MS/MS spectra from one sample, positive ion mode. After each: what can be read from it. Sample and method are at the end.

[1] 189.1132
Abundant [above 50% of base peak] at m/z 189.1139 [precursor].
Less abundant [15-50%] at m/z 107.0605 [C6H7N2+ loss of C4H6N2], 148.0870 [C8H10N3+ loss of C2H3N], 172.0871 [C10H10N3+ loss of NH3].
Low abundance [below 15%] at m/z 66.0343 [C4H4N+], 69.0450 [C3H5N2+], 116.1053, 140.1320, 149.0712, 162.1021 [C9H12N3+ loss of HCN], 173.0829 [C9H9N4+ loss of CH4].
Best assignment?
Ion formula C10H13N4+; adduct and structure open. Estimated probability 0.99. RT = 11.8 min

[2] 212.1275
Abundant [above 50% of base peak] at m/z 91.0543 [C7H7+], 212.1295 [precursor].
Less abundant [15-50%] at m/z 93.0699 [C7H9+], 94.0652 [C6H8N+], 96.0809 [C6H10N+], 110.0965 [C7H12N+], 111.0805 [C7H11O+], 113.0598 [C6H9O2+ loss of C5H9NO], 119.0603, 153.0912 [C9H13O2+ loss of C2H5NO], 154.0867 [C8H12NO2+ loss of C3H6O], 172.0868.
Low abundance [below 15%] at m/z 81.0064, 138.0908 [C8H12NO+ loss of C3H6O2], 145.0433, 180.1288, 188.8252.
Annotation?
Ion formula C11H18NO3+; adduct and structure open. Estimated probability 0.99. RT = 11.8 min

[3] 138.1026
Abundant [above 50% of base peak] at m/z 138.1025 [precursor].
Low abundance [below 15%] at m/z 56.0500 [C3H6N+ loss of C4H6N2], 57.0452 [C2H5N2+ loss of C5H7N], 70.0654 [C4H8N+ loss of C3H4N2], 72.9373, 80.0496 [C5H6N+ loss of C2H6N2], 83.0605 [C4H7N2+ loss of C3H5N], 95.0603 [C5H7N2+ loss of C2H5N], 96.0807 [C6H10N+ loss of CH2N2], 97.0761 [C5H9N2+ loss of C2H3N], 98.0600, 98.0713 [C4H8N3+ loss of C3H4], 109.0755 [C6H9N2+ loss of CH3N], 111.0921 [C6H11N2+ loss of HCN], 120.0807, 121.0759 [C7H9N2+ loss of NH3], 121.0889, 122.0712 [C6H8N3+ loss of CH4], 123.0790, 132.9587.
What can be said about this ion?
Ion formula C7H12N3+; adduct and structure open. Estimated probability 1.00. RT = 11.8 min

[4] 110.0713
Abundant [above 50% of base peak] at m/z 110.0715 [precursor].
Low abundance [below 15%] at m/z 67.0547, 69.0451 [C3H5N2+ loss of C2H3N], 70.0402, 72.1044, 81.0700, 92.0495, 93.0451 [C5H5N2+ loss of NH3].
Best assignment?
Ion formula C5H8N3+; adduct and structure open. Estimated probability 1.00. RT = 10.1 min

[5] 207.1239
Abundant [above 50% of base peak] at m/z 165.1136 [C8H13N4+ loss of C2H2O].
Less abundant [15-50%] at m/z 83.0606 [C4H7N2+], 124.0868 [C6H10N3+ loss of C4H5NO], 148.0871 [C8H10N3+ loss of C2H5NO], 166.0977 [C8H12N3O+ loss of C2H3N], 207.1245 [precursor].
Low abundance [below 15%] at m/z 115.9644.
Best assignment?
Ion formula C10H15N4O+; adduct and structure open. Estimated probability 0.95. RT = 11.8 min

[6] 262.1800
Abundant [above 50% of base peak] at m/z 262.1804 [precursor].
Less abundant [15-50%] at m/z 58.0656 [C3H8N+].
Low abundance [below 15%] at m/z 57.0704 [C4H9+], 138.1028, 161.0959 [C11H13O+], 164.1069 [C10H14NO+ loss of C6H10O], 165.0904 [C10H13O2+ loss of C6H11N], 179.1066 [C11H15O2+ loss of C5H9N], 189.0908 [C12H13O2+ loss of C4H11N], 205.1240, 206.1177 [C12H16NO2+ loss of C4H8], 217.1600, 245.1542 [C16H21O2+ loss of NH3].
Which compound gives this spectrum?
Ion formula C16H24NO2+; adduct and structure open. Estimated probability 1.00. RT = 11.8 min

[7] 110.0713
Abundant [above 50% of base peak] at m/z 110.0714 [precursor].
Low abundance [below 15%] at m/z 51.9291, 52.9096, 67.0545, 68.0499 [C4H6N+ loss of CH2N2], 69.0452 [C3H5N2+ loss of C2H3N], 81.0702, 83.0605 [C4H7N2+ loss of HCN], 93.0449 [C5H5N2+ loss of NH3].
What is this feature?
Ion formula C5H8N3+; adduct and structure open. Estimated probability 1.00. RT = 10.6 min

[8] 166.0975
Abundant [above 50% of base peak] at m/z 124.0870 [C6H10N3+ loss of C2H2O].
Less abundant [15-50%] at m/z 166.0972 [precursor].
Low abundance [below 15%] at m/z 83.0606 [C4H7N2+ loss of C4H5NO], 84.0444 [C4H6NO+ loss of C4H6N2], 107.0604 [C6H7N2+ loss of C2H5NO], 115.9639, 125.0709 [C6H9N2O+ loss of C2H3N], 125.0817, 148.0871 [C8H10N3+ loss of H2O], 149.0715 [C8H9N2O+ loss of NH3].
Best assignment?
Ion formula C8H12N3O+; adduct and structure open. Estimated probability 0.99. RT = 11.8 min

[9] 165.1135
Abundant [above 50% of base peak] at m/z 107.0604 [C6H7N2+ loss of C2H6N2], 124.0870 [C6H10N3+ loss of C2H3N], 148.0870 [C8H10N3+ loss of NH3], 165.1136 [precursor].
Less abundant [15-50%] at m/z 83.0606 [C4H7N2+ loss of C4H6N2].
Low abundance [below 15%] at m/z 59.0609 [C2H7N2+], 66.0342 [C4H4N+ loss of C4H9N3], 125.0822 [C5H9N4+ loss of C3H4], 149.0916.
Identity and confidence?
Ion formula C8H13N4+; adduct and structure open. Estimated probability 1.00. RT = 11.8 min

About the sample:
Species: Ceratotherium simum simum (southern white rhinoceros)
Instrument: Q Exactive
Run details: sex: female; method: C18 reverse phase, positive ESI, Q Exactive; extract: methanol-water (1:1); health: healthy; material: feces
Data set: SD Zoo - Rhino fecal samples 2019
Accession: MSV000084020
